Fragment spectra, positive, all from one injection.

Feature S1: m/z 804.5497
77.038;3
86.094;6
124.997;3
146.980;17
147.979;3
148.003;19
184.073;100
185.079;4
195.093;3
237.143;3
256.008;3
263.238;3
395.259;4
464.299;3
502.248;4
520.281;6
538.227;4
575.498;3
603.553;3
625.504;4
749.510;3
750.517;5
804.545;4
Lipid PC 38:7 (C46H78NO8P, [M+H]+); chains and positions are not fixed. (p = 0.96). tR 8.1 min.
Peaks:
184.073: C5H15NO4P+
520.281: C28H43NO6P+
750.517: C46H73NO5P+
804.545: precursor

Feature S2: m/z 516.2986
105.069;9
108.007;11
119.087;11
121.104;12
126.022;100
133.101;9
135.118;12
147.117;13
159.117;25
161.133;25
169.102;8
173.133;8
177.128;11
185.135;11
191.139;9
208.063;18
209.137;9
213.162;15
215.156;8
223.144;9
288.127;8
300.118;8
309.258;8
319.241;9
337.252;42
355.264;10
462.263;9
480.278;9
Tentative: taurohyocholic acid (C26H45NO7S, [M+H]+), CC(CCC(=O)NCCS(=O)(=O)O)C1CCC2C3C(O)C(O)C4CC(O)CCC4(C)C3CCC12C, or a close isomer. tR 4.3 min.
Peaks:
126.022: C2H8NO3S+
133.101: C10H13+
135.118: C10H15+
147.117: C11H15+
159.117: C12H15+
161.133: C12H17+
173.133: C13H17+
177.128: C12H17O+
185.135: C11H21S+
208.063: C7H14NO4S+
288.127: C13H22NO4S+
319.241: C24H31+
337.252: C24H33O+
480.278: C26H42NO5S+

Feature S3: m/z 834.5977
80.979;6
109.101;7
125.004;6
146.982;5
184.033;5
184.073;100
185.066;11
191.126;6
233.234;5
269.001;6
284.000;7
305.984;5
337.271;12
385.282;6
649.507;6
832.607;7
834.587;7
C48H85NO8P+; most likely C48H84NO8P as [M+H]+. No structure assigned. (p = 1.00). tR 8.7 min.
Peaks:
109.101: C8H13+
184.073: C5H15NO4P+
337.271: C21H37O3+

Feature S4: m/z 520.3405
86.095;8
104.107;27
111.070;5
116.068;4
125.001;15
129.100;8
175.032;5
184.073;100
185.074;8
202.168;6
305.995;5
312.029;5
Lipid: LPC 18:2 (C26H50NO7P, [M+H]+). tR 6.5 min.
Peaks:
104.107: C5H14NO+
125.001: C2H6O4P+
184.073: C5H15NO4P+

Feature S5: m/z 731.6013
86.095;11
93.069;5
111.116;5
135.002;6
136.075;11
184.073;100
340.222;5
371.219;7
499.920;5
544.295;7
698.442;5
SM 36:1;O2, C41H83N2O6P, [M+H]+; sphingomyelin by its class-specific fragments. Only the total of carbons and double bonds is known. tR 7.6 min.
Peaks:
93.069: C7H9+
111.116: C8H15+
136.075: C8H10NO+
184.073: C5H15NO4P+
340.222: C15H35NO5P+

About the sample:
Source: Mus musculus
MS platform: maXis
Method: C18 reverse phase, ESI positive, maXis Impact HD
Health: healthy
Background: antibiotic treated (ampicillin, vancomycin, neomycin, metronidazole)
Extract: methanol-water (7:3)
Title: Antibiotic Mice All Tissue
Tags: Antibiotics, Bile Acids, Mice tissue
